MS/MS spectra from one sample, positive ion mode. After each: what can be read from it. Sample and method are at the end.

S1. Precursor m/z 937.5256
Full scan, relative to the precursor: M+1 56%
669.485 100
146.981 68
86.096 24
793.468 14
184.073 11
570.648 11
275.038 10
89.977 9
No annotation. Eluted at 14.6 min. Energy setting: 27.5.

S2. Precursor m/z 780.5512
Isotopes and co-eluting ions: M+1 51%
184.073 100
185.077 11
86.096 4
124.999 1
Likely formula C44H78NO8P ([M+H]+, ion C44H79NO8P+). Class: Glycerophospholipids. Confidence 1.00. Eluted at 14.6 min. Energy setting: 27.5.
Fragment ions: 86.096 = C5H12N+

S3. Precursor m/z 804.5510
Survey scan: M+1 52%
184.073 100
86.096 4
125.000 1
Lipid PC 38:7 (C46H78NO8P, [M+H]+); chains and positions are not fixed. Confidence 1.00. Eluted at 14.6 min. Energy setting: 27.5.
Fragment ions: 86.096 = C5H12N+

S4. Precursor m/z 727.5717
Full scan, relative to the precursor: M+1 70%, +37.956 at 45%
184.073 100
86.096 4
Likely formula C41H79N2O6P ([M+H]+, ion C41H80N2O6P+). Class: Sphingolipids. Confidence 0.97. Eluted at 14.6 min. Energy setting: 27.5.
Fragment ions: 86.096 = C5H12N+

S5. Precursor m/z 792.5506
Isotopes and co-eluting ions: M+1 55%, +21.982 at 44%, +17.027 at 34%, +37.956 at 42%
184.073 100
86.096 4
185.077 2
Ion formula probably C45H79NO8P+. Eluted at 14.6 min. Energy setting: 27.5.

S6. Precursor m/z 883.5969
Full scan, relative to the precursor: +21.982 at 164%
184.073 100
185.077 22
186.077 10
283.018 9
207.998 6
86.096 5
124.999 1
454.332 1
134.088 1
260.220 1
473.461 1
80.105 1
Unassigned. Eluted at 14.6 min. Energy setting: 27.5.

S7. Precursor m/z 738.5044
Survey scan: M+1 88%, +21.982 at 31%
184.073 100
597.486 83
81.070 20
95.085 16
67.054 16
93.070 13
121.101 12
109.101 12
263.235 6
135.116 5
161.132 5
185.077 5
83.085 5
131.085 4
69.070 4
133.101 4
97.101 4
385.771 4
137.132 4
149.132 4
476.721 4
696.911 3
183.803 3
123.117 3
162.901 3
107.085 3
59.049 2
The ion is C41H73NO8P+. Class: Glycerophospholipids. Confidence 0.99. Eluted at 14.6 min. Energy setting: 27.5.
Fragment ions: 67.054 = C5H7+; 69.070 = C5H9+; 81.070 = C6H9+; 83.085 = C6H11+; 93.070 = C7H9+; 95.085 = C7H11+; 109.101 = C8H13+; 121.101 = C9H13+; 131.085 = C10H11+; 133.101 = C10H13+; 135.116 = C10H15+; 161.132 = C12H17+

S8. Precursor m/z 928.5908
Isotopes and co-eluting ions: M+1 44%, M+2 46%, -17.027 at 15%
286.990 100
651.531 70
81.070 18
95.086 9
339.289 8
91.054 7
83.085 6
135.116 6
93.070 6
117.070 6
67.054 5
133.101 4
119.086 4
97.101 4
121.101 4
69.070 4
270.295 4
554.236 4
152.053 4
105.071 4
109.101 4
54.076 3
phosphatidylinositol; PI 40:6; C49H83O13P; [M+NH4]+. Eluted at 14.6 min. Energy setting: 27.5.
Fragment ions: 67.054 = C5H7+; 69.070 = C5H9+; 81.070 = C6H9+; 83.085 = C6H11+; 91.054 = C7H7+; 93.070 = C7H9+; 95.086 = C7H11+; 97.101 = C7H13+; 117.070 = C9H9+; 119.086 = C9H11+; 121.101 = C9H13+; 133.101 = C10H13+; 135.116 = C10H15+; 339.289 = C21H39O3+; 651.531 = C36H76O7P+

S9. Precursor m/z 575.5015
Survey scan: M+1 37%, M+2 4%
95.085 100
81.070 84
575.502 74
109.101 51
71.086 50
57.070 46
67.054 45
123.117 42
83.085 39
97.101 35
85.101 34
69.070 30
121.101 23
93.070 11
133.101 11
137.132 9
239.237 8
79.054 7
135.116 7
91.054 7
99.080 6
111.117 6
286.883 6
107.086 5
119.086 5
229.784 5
The ion is C37H67O4+. Class: Glycerolipids. Confidence 1.00. Eluted at 14.6 min. Energy setting: 27.5.
Fragment ions: 57.070 = C4H9+; 67.054 = C5H7+; 69.070 = C5H9+; 71.086 = C5H11+; 79.054 = C6H7+; 81.070 = C6H9+; 83.085 = C6H11+; 85.101 = C6H13+; 91.054 = C7H7+; 93.070 = C7H9+; 95.085 = C7H11+; 97.101 = C7H13+; 99.080 = C6H11O+; 107.086 = C8H11+; 109.101 = C8H13+; 111.117 = C8H15+; 119.086 = C9H11+; 121.101 = C9H13+; 123.117 = C9H15+; 133.101 = C10H13+; 135.116 = C10H15+; 137.132 = C10H17+; 239.237 = C16H31O+; 575.502 = C37H67O4+ precursor

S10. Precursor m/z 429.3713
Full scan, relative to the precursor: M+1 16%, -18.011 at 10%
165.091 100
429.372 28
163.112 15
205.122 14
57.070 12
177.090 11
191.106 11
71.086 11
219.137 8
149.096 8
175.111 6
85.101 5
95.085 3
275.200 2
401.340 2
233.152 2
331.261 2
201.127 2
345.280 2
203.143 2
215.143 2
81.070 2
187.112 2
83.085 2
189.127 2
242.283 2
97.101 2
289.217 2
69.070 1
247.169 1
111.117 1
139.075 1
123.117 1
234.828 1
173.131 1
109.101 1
The ion is C29H49O2+. Class: Prenol lipids. Confidence 0.99. Eluted at 14.6 min. Energy setting: 27.5.
Fragment ions: 57.070 = C4H9+; 71.086 = C5H11+; 85.101 = C6H13+; 149.096 = C10H13O+; 163.112 = C11H15O+; 165.091 = C10H13O2+; 175.111 = C12H15O+; 177.090 = C11H13O2+; 191.106 = C12H15O2+; 205.122 = C13H17O2+; 219.137 = C14H19O2+; 429.372 = C29H49O2+ precursor
Structure candidates, most likely first: Cc1c(C)c2c(c(C)c1O)C=CC(C)(CCCC(C)CCCC(C)CCCC(C)C)O2 as [M+H]+: 12%; Tocopherylquinone, CC1=C(C)C(=O)C(CCC(C)(O)CCCC(C)CCCC(C)CCCC(C)C)=C(C)C1=O as [M+H-H2O]+: 9%; Cc1c(C)c2c(c(C)c1O)CCC(C)(CCCC(C)CCCC(C)CCCC(C)(C)O)O2 as [M+H-H2O]+: 4%; 13-hydroxy-alpha-tocopherol, Cc1c(C)c2c(c(C)c1O)CCC(C)(CCCC(C)CCCC(C)CCCC(C)CO)O2 as [M+H-H2O]+: 3%; other: 72%

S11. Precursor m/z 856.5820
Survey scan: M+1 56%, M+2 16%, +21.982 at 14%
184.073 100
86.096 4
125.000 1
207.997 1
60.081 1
Level 3: PC 42:9 | C50H82NO8P | [M+H]+. Eluted at 14.6 min. Energy setting: 27.5.
Fragment ions: 86.096 = C5H12N+

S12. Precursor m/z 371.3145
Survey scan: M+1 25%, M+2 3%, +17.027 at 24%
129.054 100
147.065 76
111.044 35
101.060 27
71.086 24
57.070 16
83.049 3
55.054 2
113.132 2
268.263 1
Di(2-ethylhexyl) adipate, C22H42O4, [M+H]+, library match (level 2). SMILES C(C)C(CCCC)COC(=O)CCCCC(=O)OCC(CC)CCCC. Belongs to Lipids and lipid-like molecules / Fatty Acyls. Eluted at 14.6 min. Energy setting: 27.5.
Fragment ions: 55.054 = C4H7+; 57.070 = C4H9+ from *CCCC; 71.086 = C5H11+; 101.060 = C5H9O2+; 111.044 = C6H7O2+; 129.054 = C6H9O3+; 147.065 = C6H11O4+

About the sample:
Acquired on: Thermo Q Exactive Orbitrap
Study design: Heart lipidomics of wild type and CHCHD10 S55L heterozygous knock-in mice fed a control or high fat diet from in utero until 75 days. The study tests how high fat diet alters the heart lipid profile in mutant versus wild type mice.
Run type: pooled QC
Method: positive mode
Run details: genotype: CHCHD10 S55L Het; sample source: Heart; chromatography: Reversed phase; Imtakt Cadenza CD-C18 (150 x 2.1mm, 3um)
Dataset: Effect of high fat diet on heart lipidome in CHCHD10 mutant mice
